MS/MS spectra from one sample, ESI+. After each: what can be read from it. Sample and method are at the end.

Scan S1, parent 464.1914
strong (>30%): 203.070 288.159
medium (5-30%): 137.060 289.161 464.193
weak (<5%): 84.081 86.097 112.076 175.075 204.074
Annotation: Likely formula C23H29NO9 ([M+H]+, ion C23H30NO9+). It comes off at 3.7 min.
Structure candidates for C23H29NO9 [M+H]+, most likely first: COc1cc(C=CC=CC(=O)N2CCCCC2)ccc1OC1OC(C(=O)O)C(O)C(O)C1O (in silico) (0.21); COc1ccc(C=CC=CC(=O)N2CCCCC2)cc1OC1OC(C(=O)O)C(O)C(O)C1O (in silico) (0.03); something else (0.76)
Peak assignments: 112.076 = C6H10NO+; 137.060 = C8H9O2+; 203.070 = C12H11O3+; 288.159 = C17H22NO3+ (C6H8O6 lost); 464.193 = C23H30NO9+ precursor

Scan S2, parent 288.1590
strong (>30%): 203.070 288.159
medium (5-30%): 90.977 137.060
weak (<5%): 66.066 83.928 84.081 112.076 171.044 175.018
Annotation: Composition C17H22NO3+; not identified further. It comes off at 3.7 min.
Peak assignments: 112.076 = C6H10NO+ (C11H12O2 lost); 137.060 = C8H9O2+ (C9H13NO lost); 203.070 = C12H11O3+ (C5H11N lost); 288.159 = C17H22NO3+ precursor

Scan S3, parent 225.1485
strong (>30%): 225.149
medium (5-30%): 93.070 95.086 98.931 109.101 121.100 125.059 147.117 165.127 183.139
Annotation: Composition C13H21O3+; not identified further. It comes off at 3.8 min.
Structure candidates for C13H20O3 [M+H]+, most likely first: CC(=O)OC=CC12OC1(C)CCCC2(C)C (0.16); CC(=O)OCC1C(=O)C2(C)CCC1C2(C)C (0.04); CC(=O)OCC1OC12C1CCC(C1)C2(C)C (0.03); something else (0.77)
Peak assignments: 93.070 = C7H9+ (C6H12O3 lost); 95.086 = C7H11+ (C6H10O3 lost); 109.101 = C8H13+ (C5H8O3 lost); 125.059 = C7H9O2+ (C6H12O lost); 147.117 = C11H15+ (C2H6O3 lost); 165.127 = C11H17O+ (C2H4O2 lost); 183.139 = C11H19O2+ (C2H2O lost); 225.149 = C13H21O3+ precursor

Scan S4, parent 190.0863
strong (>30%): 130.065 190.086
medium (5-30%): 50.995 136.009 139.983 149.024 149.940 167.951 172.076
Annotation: Likely formula C11H11NO2 ([M+H]+, ion C11H12NO2+). It comes off at 3.8 min.
Structure candidates for C11H11NO2 [M+H]+, most likely first: Indole-3-propionic acid, O=C(O)CCc1c[nH]c2ccccc12 (0.49); something else (0.51)
Peak assignments: 130.065 = C9H8N+ (C2H4O2 lost); 172.076 = C11H10NO+ (H2O lost); 190.086 = C11H12NO2+ precursor

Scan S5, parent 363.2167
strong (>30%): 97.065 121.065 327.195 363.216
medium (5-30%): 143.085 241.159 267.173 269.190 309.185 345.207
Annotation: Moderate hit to Hydrocortisone, CC12CCC(=O)C=C1CCC1C2C(O)CC2(C)C1CCC2(O)C(=O)CO; C21H30O5 as [M+H]+. The formula is firmer than the structure. It comes off at 3.8 min.
Peak assignments: 97.065 = C6H9O+; 121.065 = C8H9O+; 143.085 = C11H11+; 241.159 = C17H21O+ (C4H10O4 lost); 269.190 = C19H25O+ (C2H6O4 lost); 309.185 = C21H25O2+ (3 H2O lost); 327.195 = C21H27O3+ (2 H2O lost); 363.216 = C21H31O5+ precursor

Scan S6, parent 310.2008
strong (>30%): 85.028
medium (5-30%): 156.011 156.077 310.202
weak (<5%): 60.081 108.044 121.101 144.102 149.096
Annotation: Composition C17H28NO4+; not identified further. Likely class: Fatty Acyls. It comes off at 3.9 min.
Peak assignments: 85.028 = C4H5O2+; 108.044 = C6H6NO+; 310.202 = C17H28NO4+ precursor

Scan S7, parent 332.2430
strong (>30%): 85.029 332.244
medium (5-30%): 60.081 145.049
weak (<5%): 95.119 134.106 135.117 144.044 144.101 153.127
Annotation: Fragments are those of a acylcarnitine. Mass fits CAR 10:0;O, C17H33NO5, as [M+H]+. Only the carbons, unsaturation and extra oxygens of the chain are known. It comes off at 3.9 min.
Peak assignments: 60.081 = C3H10N+; 85.029 = C4H5O2+; 145.049 = C6H9O4+ (C11H25NO lost); 332.244 = C17H34NO5+ precursor

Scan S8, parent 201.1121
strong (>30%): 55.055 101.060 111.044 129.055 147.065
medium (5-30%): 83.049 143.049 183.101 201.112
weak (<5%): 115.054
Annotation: Composition C10H17O4+; not identified further. It comes off at 3.9 min.
Peak assignments: 55.055 = C4H7+ (C6H10O4 lost); 83.049 = C5H7O+ (C5H10O3 lost); 101.060 = C5H9O2+ (C5H8O2 lost); 111.044 = C6H7O2+ (C4H10O2 lost); 115.054 = C9H7+ (CH10O4 lost); 129.055 = C6H9O3+ (C4H8O lost); 147.065 = C6H11O4+ (C4H6 lost); 183.101 = C10H15O3+ (H2O lost); 201.112 = C10H17O4+ precursor

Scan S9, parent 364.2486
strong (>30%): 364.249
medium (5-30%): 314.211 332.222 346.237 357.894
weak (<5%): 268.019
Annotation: Likely formula C21H33NO4 ([M+H]+, ion C21H34NO4+). Likely class: Prenol lipids. It comes off at 4.1 min.
Structure candidates for C21H33NO4 [M+H]+, most likely first: CCN1CC2CCC(OC)C34C2CC(C13)C1(O)CC(O)C2CC4C1C2O (in silico) (0.06); COC1CC2(O)C3CC4C5(C)CCC(O)C4(C4CC1C(O)C42)C3N(C)C5 (in silico) (0.05); something else (0.89)
Peak assignments: 314.211 = C20H28NO2+ (CH6O2 lost); 332.222 = C20H30NO3+ (CH4O lost); 346.237 = C21H32NO3+ (H2O lost); 364.249 = C21H34NO4+ precursor

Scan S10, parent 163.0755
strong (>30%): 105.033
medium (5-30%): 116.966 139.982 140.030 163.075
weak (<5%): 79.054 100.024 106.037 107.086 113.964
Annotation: Composition C10H11O2+; not identified further. It comes off at 4.2 min.
Structure candidates, most likely first: 3-hydroxypropyl benzoate, O=C(OCCCO)c1ccccc1 as [M+H-H2O]+ (0.05); Benzoylacetone, CC(=O)CC(=O)c1ccccc1 as [M+H]+ (0.05); Allyl benzoate, C=CCOC(=O)c1ccccc1 as [M+H]+ (0.04); something else (0.86)
Peak assignments: 105.033 = C7H5O+ (C3H6O lost); 163.075 = C10H11O2+ precursor

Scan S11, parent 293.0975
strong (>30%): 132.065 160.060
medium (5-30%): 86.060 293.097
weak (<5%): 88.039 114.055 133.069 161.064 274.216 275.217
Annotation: Neutral formula C10H16N2O8 ([M+H]+); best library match EDTA, SMILES O=C(O)CN(CCN(CC(=O)O)CC(=O)O)CC(=O)O. Isomers are not excluded. It comes off at 4.2 min.
Peak assignments: 86.060 = C4H8NO+; 88.039 = C3H6NO2+; 114.055 = C5H8NO2+ (C5H9NO6 lost); 132.065 = C5H10NO3+ (C5H7NO5 lost); 160.060 = C6H10NO4+ (C4H7NO4 lost); 293.097 = C10H17N2O8+ precursor

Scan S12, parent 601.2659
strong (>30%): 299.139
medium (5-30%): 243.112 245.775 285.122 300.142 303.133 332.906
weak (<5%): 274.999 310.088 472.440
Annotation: Likely formula C33H36N4O7 ([M+H]+, ion C33H37N4O7+). It comes off at 4.2 min.
Peak assignments: 243.112 = C14H15N2O2+; 285.122 = C16H17N2O3+; 299.139 = C17H19N2O3+; 303.133 = C16H19N2O4+

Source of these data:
Organism or sample type: Homo sapiens
Acquired on: Q Exactive
Time: Visit1
Sampling clock time: 5:20
Method: C18 positive mode Q Exactive
Extract: methanol-water (4:1)
Material: blood plasma
Clinical group: sleep deprivation
Project: ONR Primary - Human-Plasma
Accession: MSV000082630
